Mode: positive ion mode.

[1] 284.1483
strong (>30%): 266.1383 [C14H20NO4+ loss of H2O] 105.0697 [C8H9+]
medium (5-30%): 134.0962 [C9H12N+] 284.1491 [C14H22NO5+ precursor] 248.1275 [C14H18NO3+ loss of 2 H2O] 120.0806 [C8H10N+]
weak (<5%): 70.0650 [C4H8N+] 152.0558 57.0700 79.0540 86.0961
Annotation: C14H22NO5+; most likely C14H21NO5 as [M+H]+. No structure assigned. Retention 62 s.

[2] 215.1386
strong (>30%): 116.0704 [C5H10NO2+ loss of C5H9NO] 72.0807 [C4H10N+] 70.0651 [C4H8N+]
medium (5-30%): 142.9816 215.1392 [C10H19N2O3+ precursor] 116.9660 95.0854 [C7H11+] 55.0545 [C4H7+] 86.0963 [C5H12N+] 170.9762 84.0441 [C4H6NO+] 67.0542 [C5H7+] 81.0699 [C6H9+] 197.0780
weak (<5%): 69.0335 [C4H5O+] 81.0332 [C5H5O+] 80.9448 151.0751 [C9H11O2+ loss of CH8N2O]
Annotation: C10H19N2O3+; most likely C10H18N2O3 as [M+H]+. No structure assigned. Likely class: Carboxylic acids and derivatives. Retention 65 s.

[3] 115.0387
strong (>30%): 115.0387 [C5H7O3+ precursor] 87.0439 [C4H7O2+ loss of CO] 59.0493 [C3H7O+ loss of C2O2] 69.0334 [C4H5O+ loss of CH2O2]
medium (5-30%): 97.0282 [C5H5O2+ loss of H2O] 69.0699 55.0181 [C3H3O+ loss of C2H4O2] 70.0650 87.0075 [C3H3O3+ loss of C2H4]
weak (<5%): 73.0282 [C3H5O2+ loss of C2H2O] 80.0573 85.0283 [C4H5O2+ loss of CH2O] 56.9650
Annotation: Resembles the [M+H]+ spectrum of 4-Hydroxy-6-methyl-2-pyrone (Cc1cc(O)cc(=O)o1, m/z 127.0390); the precursor differs by -C. (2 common, 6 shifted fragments) Likely C5H6O3, observed as [M+H]+. The link is tentative. Retention 82 s.

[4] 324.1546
strong (>30%): 136.0755 [C8H10NO+] 144.0653 [C6H10NO3+] 161.0917 [C6H13N2O3+] 84.0442 [C4H6NO+]
medium (5-30%): 324.1548 [C15H22N3O5+ precursor] 119.0489 [C8H7O+] 91.0541 [C7H7+] 147.0437 [C9H7O2+] 307.1287 [C15H19N2O5+ loss of NH3] 127.0388 [C6H7O3+] 290.1016 145.0844 120.0804 [C8H10N+] 85.0284 [C4H5O2+]
weak (<5%): 86.0963 [C5H12N+] 116.0704 [C5H10NO2+] 99.0439 181.0967
Annotation: C15H22N3O5+; most likely C15H21N3O5 as [M+H]+. No structure assigned. Likely class: Carboxylic acids and derivatives. Retention 83 s.
Structure candidates for C15H21N3O5 [M+H]+, most likely first: COC(=O)C(CCC(N)=O)NC(=O)C(N)Cc1ccc(O)cc1 (in silico): 0.09 | Ala-Ala-Tyr, CC(N)C(=O)NC(C)C(=O)NC(Cc1ccc(O)cc1)C(=O)O: 0.08 | not listed: 0.83

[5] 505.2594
strong (>30%): 60.0446 [C2H6NO+] 84.0443 [C4H6NO+] 70.0651 [C4H8N+] 83.0603 [C4H7N2+] 487.2479 170.0923 [C7H12N3O2+] 86.0963 [C5H12N+] 126.0550 [C6H8NO2+] 357.1399 [C14H21N4O7+] 505.2579 [C20H37N6O9+ precursor] 198.0875 [C8H12N3O3+] 216.0974 [C8H14N3O4+] 181.0606 [C8H9N2O3+] 131.0814 [C5H11N2O2+] 101.0708 [C4H9N2O+] 339.1287
medium (5-30%): 171.0763 [C7H11N2O3+] 132.1017 [C6H14NO2+]
Annotation: C20H37N6O9+; most likely C20H36N6O9 as [M+H]+. No structure assigned. Retention 87 s.
Structure candidates for C20H36N6O9 [M+H]+, most likely first: CC(C)CC(NC(=O)C(C)NC(=O)C(CO)NC(=O)C(CO)NC(=O)C(N)CCC(N)=O)C(=O)O (in silico): 0.15 | not listed: 0.85

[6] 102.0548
strong (>30%): 85.0282 [C4H5O2+ loss of NH3] 102.0548 [C4H8NO2+ precursor]
medium (5-30%): 60.0445 [C2H6NO+ loss of C2H2O] 56.0497 [C3H6N+ loss of CH2O2] 84.0443 [C4H6NO+ loss of H2O] 57.0337 [C3H5O+ loss of CH3NO] 57.0701 56.9650 74.0599 [C3H8NO+ loss of CO] 97.0074 74.0235 [C2H4NO2+ loss of C2H4]
weak (<5%): 84.0807 78.9969 79.0177
Annotation: Composition C4H8NO2+; not identified further. Retention 95 s.

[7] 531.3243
strong (>30%): 531.3239 [C22H43N8O7+ precursor] 70.0651 [C4H8N+]
medium (5-30%): 74.0599 [C3H8NO+] 115.0863 [C5H11N2O+] 418.2397 [C16H32N7O6+] 84.0442 [C4H6NO+] 112.0867 [C5H10N3+] 143.0812 [C6H11N2O2+] 86.0961 [C5H12N+] 175.1185 [C6H15N4O2+] 241.1286 271.1761 [C12H23N4O3+]
weak (<5%): 84.0805 [C5H10N+] 158.0919 [C6H12N3O2+] 113.0706 [C5H9N2O+] 116.0703 [C5H10NO2+] 129.1018 [C6H13N2O+] 259.1398 [C10H19N4O4+]
Annotation: C22H43N8O7+; most likely C22H42N8O7 as [M+H]+. No structure assigned. Retention 126 s.
Structure candidates for C22H42N8O7 [M+H]+, most likely first: CC(C)CC(NC(=O)C(CCCNC(=N)N)NC(=O)C(NC(=O)C(C)NC(=O)C(C)N)C(C)O)C(=O)O (in silico): 0.08 | CCC(C)C(NC(=O)C(CCCNC(=N)N)NC(=O)C(NC(=O)C(C)NC(=O)C(C)N)C(C)O)C(=O)O (in silico): 0.04 | not listed: 0.88

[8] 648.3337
strong (>30%): 70.0651 [C4H8N+] 421.2071 [C20H29N4O6+] 141.1019 [C7H13N2O+] 169.0968 [C8H13N2O2+] 86.0962 [C5H12N+]
medium (5-30%): 240.1338 [C11H18N3O3+] 228.1338 [C10H18N3O3+] 182.0809 [C9H12NO3+] 467.2600 [C21H35N6O6+] 183.1125 [C9H15N2O2+] 136.0755 [C8H10NO+] 84.0806 [C5H10N+] 450.2336 [C21H32N5O6+] 396.2231 72.0807 [C4H10N+] 195.0760 [C9H11N2O3+] 84.0442 [C4H6NO+]
weak (<5%): 115.0864 [C5H11N2O+]
Annotation: C30H46N7O9+; most likely C30H45N7O9 as [M+H]+. No structure assigned. Likely class: Polypeptides. Retention 137 s.
Structure candidates for C30H45N7O9 [M+H]+, most likely first: CC(C)CC(N)C(=O)NC(CC(N)=O)C(=O)N1CCCC1C(=O)NC(C)C(=O)NC(C)C(=O)NC(Cc1ccc(O)cc1)C(=O)O (in silico): 0.15 | not listed: 0.85

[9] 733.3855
strong (>30%): 70.0650 [C4H8N+] 86.0962 [C5H12N+]
medium (5-30%): 405.2122 169.0967 [C8H13N2O2+] 141.1019 [C7H13N2O+] 72.0807 [C4H10N+] 120.0805 [C8H10N+] 87.0551 [C3H7N2O+] 84.0806 [C5H10N+] 240.1337 [C11H18N3O3+] 84.0442 [C4H6NO+] 195.0757 [C9H11N2O3+] 110.0710 [C5H8N3+] 166.0858 [C9H12NO2+] 115.0863 [C5H11N2O+] 212.1024 [C9H14N3O3+] 568.3073 [C25H42N7O8+] 129.1019 [C6H13N2O+]
Annotation: C34H53N8O10+; most likely C34H52N8O10 as [M+H]+. No structure assigned. Likely class: Polypeptides. Retention 141 s.

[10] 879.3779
strong (>30%): 177.0541 [C10H9O3+] 145.0280 [C9H5O2+]
medium (5-30%): 117.0331 [C8H5O+] 308.0670 703.3309 [C38H47N4O9+] 351.0853 [C20H15O6+] 439.1850 [C24H27N2O6+] 265.1539 [C14H21N2O3+] 291.1331 [C15H19N2O4+] 89.0383 [C7H5+] 325.1061 [C19H17O5+] 70.0650 [C4H8N+] 72.0806 [C4H10N+] 149.0593 [C9H9O2+] 615.2315 [C34H35N2O9+] 323.0904 [C19H15O5+] 307.0956 [C19H15O4+] 422.1586 [C24H24NO6+]
Annotation: C48H55N4O12+; most likely C48H54N4O12 as [M+H]+. No structure assigned. Retention 159 s.
Structure candidates for C48H54N4O12 [M+H]+, most likely first: COc1cc(C=CC(=O)NCCCCNC(=O)C=Cc2cc(OC)c3c(c2)C(C(=O)NCCCCNC(=O)C=Cc2ccc(O)c(OC)c2)C(c2ccc(O)c(OC)c2)O3)ccc1O (in silico): 0.14 | not listed: 0.86

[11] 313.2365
strong (>30%): 277.2160 [C18H29O2+ loss of 2 H2O] 81.0697 [C6H9+] 119.0853 [C9H11+] 67.0542 [C5H7+] 133.1010 [C10H13+] 95.0853 [C7H11+] 295.2267 55.0544 [C4H7+] 93.0697 [C7H9+] 171.1163 [C13H15+] 69.0698 [C5H9+] 79.0541 [C6H7+] 157.1009 [C12H13+] 109.1009 [C8H13+] 107.0852 [C8H11+] 91.0540 [C7H7+] 121.1009 [C9H13+] 105.0697 [C8H9+]
Annotation: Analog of FA 18:1;O2; mass difference -2.0157, -H2. 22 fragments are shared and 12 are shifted. So [M+H]+ of C18H32O4. Most simply two fewer hydrogens (one more ring or double bond), position undetermined. The link is tentative. Retention 160 s.

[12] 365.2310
strong (>30%): 365.2303 [C21H33O5+ precursor] 291.1949 [C18H27O3+ loss of C3H6O2] 81.0698 [C6H9+] 273.1844 [C18H25O2+ loss of C3H8O3] 67.0542 [C5H7+] 79.0541 [C6H7+] 93.0697 [C7H9+] 91.0541 [C7H7+] 57.0337 [C3H5O+] 95.0853 [C7H11+]
medium (5-30%): 105.0697 [C8H9+] 107.0853 [C8H11+] 55.0545 [C4H7+] 119.0853 [C9H11+] 69.0698 [C5H9+] 95.0489 [C6H7O+] 127.0752 [C7H11O2+] 347.2215 [C21H31O4+ loss of H2O]
Annotation: Composition C21H33O5+; not identified further. Retention 168 s.

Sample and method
Sample origin: Mus musculus
Mass spectrometer: Q Exactive
Study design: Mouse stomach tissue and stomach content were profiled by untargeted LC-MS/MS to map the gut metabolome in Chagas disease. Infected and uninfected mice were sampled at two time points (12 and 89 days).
Material: stomach tissue
Method: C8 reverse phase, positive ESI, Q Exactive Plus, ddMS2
Title: Mice GIMap Stomach Positive
